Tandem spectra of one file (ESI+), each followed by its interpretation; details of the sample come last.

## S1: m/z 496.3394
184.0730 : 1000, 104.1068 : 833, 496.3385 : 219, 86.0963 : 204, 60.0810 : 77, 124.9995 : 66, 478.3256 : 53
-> Level 3: LPC 16:0 | C24H50NO7P | [M+H]+. tR 6.4 min.
Peak formulas, by exact mass: 496.3385 precursor; 184.0730 C5H15NO4P+; 124.9995 C2H6O4P+; 104.1068 C5H14NO+; 86.0963 C5H12N+; 60.0810 C3H10N+

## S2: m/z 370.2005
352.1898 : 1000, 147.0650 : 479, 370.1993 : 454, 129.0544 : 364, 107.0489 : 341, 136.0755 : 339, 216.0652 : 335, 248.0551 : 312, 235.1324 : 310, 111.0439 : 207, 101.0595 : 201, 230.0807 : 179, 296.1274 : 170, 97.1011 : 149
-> Composition C22H28NO4+; not identified further. (p = 0.99). tR 5.9 min.
Peak formulas, by exact mass: 370.1993 precursor; 352.1898 C22H26NO3+ (loss of H2O); 296.1274 C18H18NO3+ (loss of C4H10O); 235.1324 C14H19O3+; 230.0807 C13H12NO3+; 216.0652 C12H10NO3+; 147.0650 C6H11O4+; 136.0755 C8H10NO+; 129.0544 C6H9O3+; 111.0439 C6H7O2+; 107.0489 C7H7O+; 101.0595 C5H9O2+; 97.1011 C7H13+

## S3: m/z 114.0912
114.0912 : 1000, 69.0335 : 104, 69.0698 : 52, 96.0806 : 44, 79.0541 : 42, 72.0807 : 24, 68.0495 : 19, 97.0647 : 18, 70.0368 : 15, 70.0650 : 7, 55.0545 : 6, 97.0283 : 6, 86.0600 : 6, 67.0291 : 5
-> Composition C6H12NO+; not identified further. (p = 1.00). tR 6.4 min.
Peak formulas, by exact mass: 114.0912 precursor; 97.0647 C6H9O+ (loss of NH3); 96.0806 C6H10N+ (loss of H2O); 86.0600 C4H8NO+ (loss of C2H4); 79.0541 C6H7+ (loss of H2O + NH3); 72.0807 C4H10N+ (loss of C2H2O); 70.0650 C4H8N+ (loss of C2H4O); 69.0698 C5H9+ (loss of CH3NO); 69.0335 C4H5O+ (loss of C2H7N); 68.0495 C4H6N+ (loss of C2H6O); 55.0545 C4H7+ (loss of C2H5NO)

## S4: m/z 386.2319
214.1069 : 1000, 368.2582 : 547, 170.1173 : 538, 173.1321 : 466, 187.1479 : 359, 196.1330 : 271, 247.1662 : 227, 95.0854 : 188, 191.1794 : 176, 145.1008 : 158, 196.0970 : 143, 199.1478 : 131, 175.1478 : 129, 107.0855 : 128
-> Ion C23H32NO4+, likely [M+H]+ of C23H31NO4; structure open. (p = 0.94). tR 6.6 min.
Peak formulas, by exact mass: 214.1069 C10H16NO4+; 199.1478 C15H19+; 196.1330 C11H18NO2+; 196.0970 C10H14NO3+; 191.1794 C14H23+; 187.1479 C14H19+; 175.1478 C13H19+; 173.1321 C13H17+; 170.1173 C9H16NO2+; 145.1008 C11H13+; 107.0855 C8H11+; 95.0854 C7H11+

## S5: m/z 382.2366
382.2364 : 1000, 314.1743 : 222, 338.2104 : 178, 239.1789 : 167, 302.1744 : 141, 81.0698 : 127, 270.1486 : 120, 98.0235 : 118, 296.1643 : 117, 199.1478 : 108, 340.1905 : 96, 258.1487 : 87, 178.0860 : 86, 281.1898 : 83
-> Composition C24H32NO3+; not identified further. (p = 1.00). tR 6.7 min.
Peak formulas, by exact mass: 382.2364 precursor; 340.1905 C21H26NO3+ (loss of C3H6); 338.2104 C22H28NO2+ (loss of C2H4O); 314.1743 C19H24NO3+ (loss of C5H8); 302.1744 C18H24NO3+ (loss of C6H8); 296.1643 C19H22NO2+ (loss of C5H10O); 281.1898 C20H25O+; 270.1486 C17H20NO2+; 258.1487 C16H20NO2+; 239.1789 C18H23+; 199.1478 C15H19+; 178.0860 C10H12NO2+; 98.0235 C4H4NO2+; 81.0698 C6H9+

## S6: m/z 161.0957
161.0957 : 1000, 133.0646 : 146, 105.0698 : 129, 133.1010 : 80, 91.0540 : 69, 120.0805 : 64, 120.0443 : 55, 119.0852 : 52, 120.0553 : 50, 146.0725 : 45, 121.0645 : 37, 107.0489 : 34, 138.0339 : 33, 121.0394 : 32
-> Precursor ion composition C11H13O+; no structure assigned. tR 6.5 min.
Peak formulas, by exact mass: 161.0957 precursor; 146.0725 C10H10O+•; 133.1010 C10H13+ (loss of CO); 133.0646 C9H9O+ (loss of C2H4); 121.0645 C8H9O+ (loss of C3H4); 119.0852 C9H11+ (loss of C2H2O); 107.0489 C7H7O+ (loss of C4H6); 105.0698 C8H9+ (loss of C3H4O); 91.0540 C7H7+ (loss of C4H6O)

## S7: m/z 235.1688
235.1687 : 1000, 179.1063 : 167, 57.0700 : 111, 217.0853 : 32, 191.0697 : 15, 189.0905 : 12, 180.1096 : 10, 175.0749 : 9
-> Ion C15H23O2+, likely [M+H]+ of C15H22O2; structure open. (p = 0.94). tR 6.7 min.
Peak formulas, by exact mass: 235.1687 precursor; 179.1063 C11H15O2+ (loss of C4H8); 57.0700 C4H9+
Candidates for C15H22O2 [M+H]+, with the chance of each: 3,5-Ditert-butyl-4-hydroxybenzaldehyde, CC(C)(C)c1cc(C=O)cc(C(C)(C)C)c1O: 38%; 3,5-Di-tert-butylsalicylaldehyde, CC(C)(C)c1cc(C=O)c(O)c(C(C)(C)C)c1: 19%; 3,5-Di-tert-butylbenzoic acid, CC(C)(C)c1cc(C(=O)O)cc(C(C)(C)C)c1: 4%; none of these: 39%

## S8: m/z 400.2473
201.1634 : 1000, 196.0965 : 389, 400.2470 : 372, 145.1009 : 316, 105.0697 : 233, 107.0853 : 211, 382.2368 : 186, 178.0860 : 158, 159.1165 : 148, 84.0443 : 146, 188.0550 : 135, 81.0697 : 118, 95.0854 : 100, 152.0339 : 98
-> [M+H]+ of C24H33NO4. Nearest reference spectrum Altersetin, CC=CC=CC1C=CC2CC(C)CCC2C1(C)C(O)=C1C(=O)C(C(C)O)N=C1O; the fit is partial, so an isomer is as likely. The spectrum does not separate it from CC=CC=CC1C=CC2CC(C)CCC2C1(C)C(=O)c1c(O)[nH]c(C(C)O)c1O. tR 6.0 min.
Peak formulas, by exact mass: 400.2470 precursor; 382.2368 C24H32NO3+ (loss of H2O); 201.1634 C15H21+; 196.0965 C10H14NO3+; 178.0860 C10H12NO2+; 159.1165 C12H15+; 152.0339 C7H6NO3+; 145.1009 C11H13+; 107.0853 C8H11+; 105.0697 C8H9+; 95.0854 C7H11+; 84.0443 C4H6NO+; 81.0697 C6H9+

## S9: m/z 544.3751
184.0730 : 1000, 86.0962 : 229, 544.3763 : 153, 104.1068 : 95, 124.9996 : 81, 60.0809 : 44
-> Composition C29H55NO6P+; not identified further. (p = 0.97). tR 6.7 min.
Peak formulas, by exact mass: 544.3763 precursor; 184.0730 C5H15NO4P+; 124.9996 C2H6O4P+; 104.1068 C5H14NO+; 86.0962 C5H12N+; 60.0809 C3H10N+
Candidates for C29H55NO6P [M]+, with the chance of each: CC1CC=CCCC=CCCCCCCCCCCCCC(OP(=O)(O)OCC[N+](C)(C)C)CC(=O)O1: 11%; none of these: 89%

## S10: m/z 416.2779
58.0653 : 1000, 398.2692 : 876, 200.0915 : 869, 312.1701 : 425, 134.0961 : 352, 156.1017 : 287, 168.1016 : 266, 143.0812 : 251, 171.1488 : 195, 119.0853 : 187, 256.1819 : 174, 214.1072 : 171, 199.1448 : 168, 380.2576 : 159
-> Ion C25H38NO4+, likely [M+H]+ of C25H37NO4; structure open. (p = 0.98). tR 6.6 min.
Peak formulas, by exact mass: 398.2692 C25H36NO3+ (loss of H2O); 380.2576 C25H34NO2+ (loss of 2 H2O); 256.1819 C18H24O+•; 214.1072 C10H16NO4+; 200.0915 C9H14NO4+; 168.1016 C9H14NO2+; 156.1017 C8H14NO2+; 134.0961 C9H12N+; 119.0853 C9H11+; 58.0653 C3H8N+
Candidates for C25H37NO4 [M+H]+, with the chance of each: CC1CC(C)C2C(C=CC(C3(C)OC3C)C2C(=O)C2=C(O)C(C(C)C)N(C)C2=O)C1: 27%; none of these: 73%

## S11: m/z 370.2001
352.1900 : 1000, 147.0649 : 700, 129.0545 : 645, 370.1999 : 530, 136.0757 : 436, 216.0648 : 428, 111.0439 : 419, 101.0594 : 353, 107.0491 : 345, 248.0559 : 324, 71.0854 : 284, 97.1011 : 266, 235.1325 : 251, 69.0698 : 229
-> Composition C22H28NO4+; not identified further. (p = 0.99). tR 6.3 min.
Peak formulas, by exact mass: 370.1999 precursor; 352.1900 C22H26NO3+ (loss of H2O); 235.1325 C14H19O3+; 216.0648 C12H10NO3+; 147.0649 C6H11O4+; 136.0757 C8H10NO+; 129.0545 C6H9O3+; 111.0439 C6H7O2+; 107.0491 C7H7O+; 101.0594 C5H9O2+; 97.1011 C7H13+; 71.0854 C5H11+; 69.0698 C5H9+

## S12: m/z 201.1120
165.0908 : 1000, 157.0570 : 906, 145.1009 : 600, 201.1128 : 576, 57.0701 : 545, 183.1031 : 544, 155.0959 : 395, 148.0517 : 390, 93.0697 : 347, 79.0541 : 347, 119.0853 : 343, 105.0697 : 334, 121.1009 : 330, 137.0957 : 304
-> Ion C10H17O4+, likely [M+H]+ of C10H16O4; structure open. (p = 0.94). tR 6.7 min.
Peak formulas, by exact mass: 201.1128 precursor; 165.0908 C10H13O2+ (loss of 2 H2O); 137.0957 C9H13O+ (loss of CH2O2 + H2O); 121.1009 C9H13+ (loss of CH4O4); 119.0853 C9H11+ (loss of CH6O4); 105.0697 C8H9+ (loss of C2H8O4); 93.0697 C7H9+; 79.0541 C6H7+; 57.0701 C4H9+

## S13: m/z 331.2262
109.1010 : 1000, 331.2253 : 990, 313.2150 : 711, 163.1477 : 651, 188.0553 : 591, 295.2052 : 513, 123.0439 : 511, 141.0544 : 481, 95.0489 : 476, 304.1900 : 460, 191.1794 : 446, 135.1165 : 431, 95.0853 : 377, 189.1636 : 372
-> Composition C21H31O3+; not identified further. (p = 0.97). tR 6.5 min.
Peak formulas, by exact mass: 331.2253 precursor; 313.2150 C21H29O2+ (loss of H2O); 295.2052 C21H27O+ (loss of 2 H2O); 191.1794 C14H23+; 189.1636 C14H21+; 163.1477 C12H19+; 141.0544 C7H9O3+; 135.1165 C10H15+; 123.0439 C7H7O2+; 109.1010 C8H13+; 95.0853 C7H11+; 95.0489 C6H7O+

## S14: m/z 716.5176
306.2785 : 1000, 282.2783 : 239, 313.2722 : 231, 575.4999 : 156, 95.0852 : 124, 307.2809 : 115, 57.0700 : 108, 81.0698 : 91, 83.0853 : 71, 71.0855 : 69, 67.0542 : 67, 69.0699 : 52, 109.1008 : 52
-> Lipid PE 34:2 (C39H74NO8P, [M+H]+); chains and positions are not fixed. (p = 0.93). tR 6.3 min.
Peak formulas, by exact mass: 313.2722 C19H37O3+; 306.2785 C20H36NO+; 282.2783 C18H36NO+; 109.1008 C8H13+; 95.0852 C7H11+; 83.0853 C6H11+; 81.0698 C6H9+; 71.0855 C5H11+; 69.0699 C5H9+; 67.0542 C5H7+; 57.0700 C4H9+

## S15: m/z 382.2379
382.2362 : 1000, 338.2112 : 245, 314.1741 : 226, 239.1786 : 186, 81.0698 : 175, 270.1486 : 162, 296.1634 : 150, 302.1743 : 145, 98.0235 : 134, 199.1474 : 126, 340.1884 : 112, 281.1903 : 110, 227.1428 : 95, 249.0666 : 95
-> Composition C24H32NO3+; not identified further. (p = 1.00). tR 6.0 min.
Peak formulas, by exact mass: 382.2362 precursor; 338.2112 C22H28NO2+ (loss of C2H4O); 314.1741 C19H24NO3+ (loss of C5H8); 302.1743 C18H24NO3+ (loss of C6H8); 296.1634 C19H22NO2+ (loss of C5H10O); 281.1903 C20H25O+; 270.1486 C17H20NO2+; 239.1786 C18H23+; 227.1428 C16H19O+; 199.1474 C15H19+; 98.0235 C4H4NO2+; 81.0698 C6H9+
Candidates for C24H33NO4 [M+H-H2O]+, with the chance of each: Altersetin, CC=CC=CC1C=CC2CC(C)CCC2C1(C)C(O)=C1C(=O)NC(C(C)O)C1=O: 30%; none of these: 70%

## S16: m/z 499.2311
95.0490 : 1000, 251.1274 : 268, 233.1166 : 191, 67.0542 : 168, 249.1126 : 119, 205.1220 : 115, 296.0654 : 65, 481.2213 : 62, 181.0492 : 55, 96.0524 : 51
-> Composition C28H35O8+; not identified further. (p = 1.00). tR 6.4 min.
Peak formulas, by exact mass: 481.2213 C28H33O7+ (loss of H2O); 251.1274 C14H19O4+; 249.1126 C14H17O4+; 233.1166 C14H17O3+; 205.1220 C13H17O2+; 181.0492 C9H9O4+; 95.0490 C6H7O+; 67.0542 C5H7+
Candidates for C28H34O8 [M+H]+, with the chance of each: Bisvertinol, CC=CC=CC(=O)C1=C(O)C2(C)C3C(C(=O)C=CC=CC)=C(O)C(C)=C(O)C3(C)OC2(O)C(C)(O)C1: 21%; CC=CC=CC(O)=C1C(=O)C(C)=C(O)C2(C)OC3(O)C(C)(O)CC4=C(OC(C=CC)CC4=O)C3(C)C12: 8%; none of these: 71%

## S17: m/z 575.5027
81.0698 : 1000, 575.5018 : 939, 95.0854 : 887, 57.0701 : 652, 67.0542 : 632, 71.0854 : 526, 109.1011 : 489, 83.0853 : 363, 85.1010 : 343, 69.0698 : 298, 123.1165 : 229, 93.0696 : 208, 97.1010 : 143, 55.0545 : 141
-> Ion C37H67O4+, likely [M+H-H2O]+ of C37H68O5; structure open. Likely class: Glycerolipids. (p = 0.95). tR 6.8 min.
Peak formulas, by exact mass: 575.5018 precursor; 123.1165 C9H15+; 109.1011 C8H13+; 97.1010 C7H13+; 95.0854 C7H11+; 93.0696 C7H9+; 85.1010 C6H13+; 83.0853 C6H11+; 81.0698 C6H9+; 71.0854 C5H11+; 69.0698 C5H9+; 67.0542 C5H7+; 57.0701 C4H9+; 55.0545 C4H7+

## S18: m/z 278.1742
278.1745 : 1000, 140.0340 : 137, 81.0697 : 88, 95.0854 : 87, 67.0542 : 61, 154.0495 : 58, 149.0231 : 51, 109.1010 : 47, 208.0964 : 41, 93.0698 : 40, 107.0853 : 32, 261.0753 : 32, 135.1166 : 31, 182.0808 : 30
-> Ion C16H24NO3+, likely [M+H]+ of C16H23NO3; structure open. (p = 0.99). tR 6.3 min.
Peak formulas, by exact mass: 278.1745 precursor; 208.0964 C11H14NO3+ (loss of C5H10); 182.0808 C9H12NO3+ (loss of C7H12); 154.0495 C7H8NO3+; 149.0231 C8H5O3+; 140.0340 C6H6NO3+; 135.1166 C10H15+; 109.1010 C8H13+; 107.0853 C8H11+; 95.0854 C7H11+; 93.0698 C7H9+; 81.0697 C6H9+; 67.0542 C5H7+
Candidates for C16H23NO3 [M+H]+, with the chance of each: Cordypyridone B, C=CC1(C)CC(C)CC(C)C1c1c(O)ccn(O)c1=O: 18%; CC1CC(C)C2c3c(ccn(O)c3=O)OC(C)C2(C)C1: 8%; Asperpyridone A, COn1ccc2c(c1=O)C1C(C)CC(C)CC1C(C)O2: 4%; Hypocrellutin A, CC1CC(C)C2c3c(ccn(O)c3=O)OC(C)(C1)C2C: 4%; Methyl pyridoxatin, C=CC1CC(C)CC(C)C1c1c(O)ccn(OC)c1=O: 3%; none of these: 63%

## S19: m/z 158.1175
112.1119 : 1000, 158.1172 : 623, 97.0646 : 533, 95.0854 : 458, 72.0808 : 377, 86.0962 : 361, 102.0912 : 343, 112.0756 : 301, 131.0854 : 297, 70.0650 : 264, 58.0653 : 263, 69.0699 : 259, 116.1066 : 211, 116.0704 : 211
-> Ion C8H16NO2+, likely [M+H]+ of C8H15NO2; structure open. (p = 0.92). tR 6.8 min.
Peak formulas, by exact mass: 158.1172 precursor; 116.1066 C6H14NO+ (loss of C2H2O); 116.0704 C5H10NO2+ (loss of C3H6); 112.1119 C7H14N+ (loss of CH2O2); 112.0756 C6H10NO+ (loss of C2H6O); 102.0912 C5H12NO+ (loss of C3H4O); 97.0646 C6H9O+ (loss of C2H7NO); 95.0854 C7H11+ (loss of CH5NO2); 86.0962 C5H12N+ (loss of C3H4O2); 72.0808 C4H10N+ (loss of C4H6O2); 70.0650 C4H8N+ (loss of C4H8O2); 69.0699 C5H9+ (loss of C3H7NO2); 58.0653 C3H8N+
Candidates for C8H15NO2 [M+H]+, with the chance of each: 2-aminooct-4-enoic acid, CCCC=CCC(N)C(=O)O: 20%; none of these: 80%

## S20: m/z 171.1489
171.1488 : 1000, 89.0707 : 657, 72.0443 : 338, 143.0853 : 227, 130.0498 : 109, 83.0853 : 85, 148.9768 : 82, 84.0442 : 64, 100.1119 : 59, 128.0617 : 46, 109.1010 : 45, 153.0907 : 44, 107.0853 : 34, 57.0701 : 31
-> Ion C9H19N2O+, likely [M+H]+ of C9H18N2O; structure open. (p = 0.92). tR 6.3 min.
Peak formulas, by exact mass: 171.1488 precursor; 109.1010 C8H13+ (loss of CH6N2O); 107.0853 C8H11+ (loss of CH8N2O); 100.1119 C6H14N+ (loss of C3H5NO); 89.0707 C3H9N2O+ (loss of C6H10); 84.0442 C4H6NO+ (loss of C5H13N); 83.0853 C6H11+ (loss of C3H8N2O); 72.0443 C3H6NO+ (loss of C6H13N); 57.0701 C4H9+
Candidates for C9H18N2O [M+H]+, with the chance of each: 3-Cyclohexyl-1,1-dimethylurea, CN(C)C(=O)NC1CCCCC1: 14%; none of these: 86%

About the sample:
Instrument: Q Exactive
Run type: blank
Method: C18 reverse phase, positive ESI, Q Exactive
Data set: Chemical and Genetic Fungal Diversity
Keywords: LCMS, ALTERNARIA
